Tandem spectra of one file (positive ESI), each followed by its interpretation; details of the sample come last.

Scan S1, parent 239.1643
- 62.9184 (33),
- 81.0700 (43) <C6H9+>,
- 83.0855 (42) <C6H11+>,
- 95.0857 (68) <C7H11+>,
- 107.0858 (50) <C8H11+>,
- 109.1010 (174) <C8H13+>,
- 112.9552 (41),
- 119.0854 (40) <C9H11+>,
- 125.0599 (42) <C7H9O2+>,
- 137.0956 (48) <C9H13O+>,
- 142.1588 (80),
- 142.8683 (47),
- 179.1438 (51) <C12H19O+ (C2H4O2 lost)>,
- 197.1536 (190) <C12H21O2+ (C2H2O lost)>,
- 211.1692 (97) <C13H23O2+ (CO lost)>,
- 239.1639 (999) <precursor>
Result: The ion is C14H23O3+. tR 4.2 min.

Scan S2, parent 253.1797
- 69.0702 (55) <C5H9+>,
- 69.0769 (41),
- 81.0700 (100) <C6H9+>,
- 97.0647 (54) <C6H9O+>,
- 105.0698 (56) <C8H9+>,
- 106.9089 (44),
- 133.1009 (95) <C10H13+>,
- 135.1163 (47) <C10H15+>,
- 147.1170 (46) <C11H15+>,
- 151.1120 (50) <C10H15O+>,
- 225.1850 (101) <C14H25O2+ (CO lost)>,
- 253.1797 (999) <precursor>
Result: The ion is C15H25O3+. tR 4.6 min.
Possible structures for C15H24O3 [M+H]+ (probability): propyl 2-(3-oxo-2-pent-2-enylcyclopentyl)acetate, CCC=CCC1C(=O)CCC1CC(=O)OCCC, p=0.12; CC(C)(C)C(=O)OCC1=CC(O)C2CC1C2(C)C, p=0.06; 9-(3,5-dimethylfuran-2-yl)-nonanoic acid, Cc1cc(C)c(CCCCCCCCC(=O)O)o1, p=0.04; other, p=0.78

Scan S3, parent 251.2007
- 67.0547 (381) <C5H7+>,
- 79.0546 (239) <C6H7+>,
- 81.0700 (999) <C6H9+>,
- 95.0853 (829) <C7H11+>,
- 97.0647 (910) <C6H9O+>,
- 107.0856 (284) <C8H11+>,
- 108.1311 (206),
- 109.1011 (428) <C8H13+>,
- 121.1011 (285) <C9H13+>,
- 125.9965 (179),
- 133.1010 (217) <C10H13+>,
- 145.1007 (337),
- 147.0224 (191),
- 215.1792 (304) <C16H23+ (2 H2O lost)>,
- 233.1900 (233) <C16H25O+ (H2O lost)>,
- 251.2000 (682) <precursor>
Result: The ion is C16H27O2+. tR 4.8 min.

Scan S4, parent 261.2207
- 55.0547 (63) <C4H7+>,
- 57.0703 (95) <C4H9+>,
- 67.0545 (405) <C5H7+>,
- 69.0701 (133) <C5H9+>,
- 79.0543 (128) <C6H7+>,
- 81.0700 (999) <C6H9+>,
- 83.0857 (291) <C6H11+>,
- 93.0697 (269) <C7H9+>,
- 95.0855 (858) <C7H11+>,
- 97.1012 (90) <C7H13+>,
- 105.0701 (90) <C8H9+>,
- 107.0855 (301) <C8H11+>,
- 109.1013 (686) <C8H13+>,
- 119.0856 (147) <C9H11+>,
- 121.1009 (285) <C9H13+>,
- 123.1167 (351) <C9H15+>,
- 133.1011 (147) <C10H13+>,
- 135.1166 (262) <C10H15+>,
- 147.1167 (104) <C11H15+>,
- 149.1327 (270) <C11H17+>,
- 151.1472 (62) <C11H19+>,
- 161.1327 (148) <C12H17+>,
- 163.1483 (79) <C12H19+ (C6H10O lost)>,
- 165.1634 (92) <C12H21+ (C6H8O lost)>,
- 175.1482 (147) <C13H19+ (C5H10O lost)>,
- 189.1640 (102) <C14H21+ (C4H8O lost)>,
- 245.2269 (631)
Result: The ion is C18H29O+. tR 7.0 min.

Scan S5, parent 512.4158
- 57.9775 (48),
- 89.0598 (999) <C4H9O2+>,
- 91.9113 (51),
- 118.9915 (50),
- 133.0861 (561) <C6H13O3+>,
- 133.0945 (87),
- 177.1122 (111) <C8H17O4+>,
- 235.0071 (49),
- 239.0623 (58),
- 239.8360 (51),
- 327.2006 (341) <C14H31O8+>
Result: Ion C26H58NO8+, likely [M+NH4]+ of C26H54O8; structure open. tR 7.0 min.
Possible structures for C26H54O8 [M+NH4]+ (probability): Dodecylheptaglycol, CCCCCCCCCCCCOCCOCCOCCOCCOCCOCCOCCO, p=0.30; CCCCCCCCCCC(C)OCCOCCOCCOCCOCCOCCOCCO (in silico), p=0.05; other, p=0.65

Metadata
Organism: Homo sapiens
Acquired on: Q Exactive
Clinical group: sleep deprivation
Extract: methanol-water (4:1)
Method: C18 positive mode Q Exactive
Time: Visit1
Material: blood plasma
Sampling clock time: 5:20
Title: ONR Primary - Human-Plasma
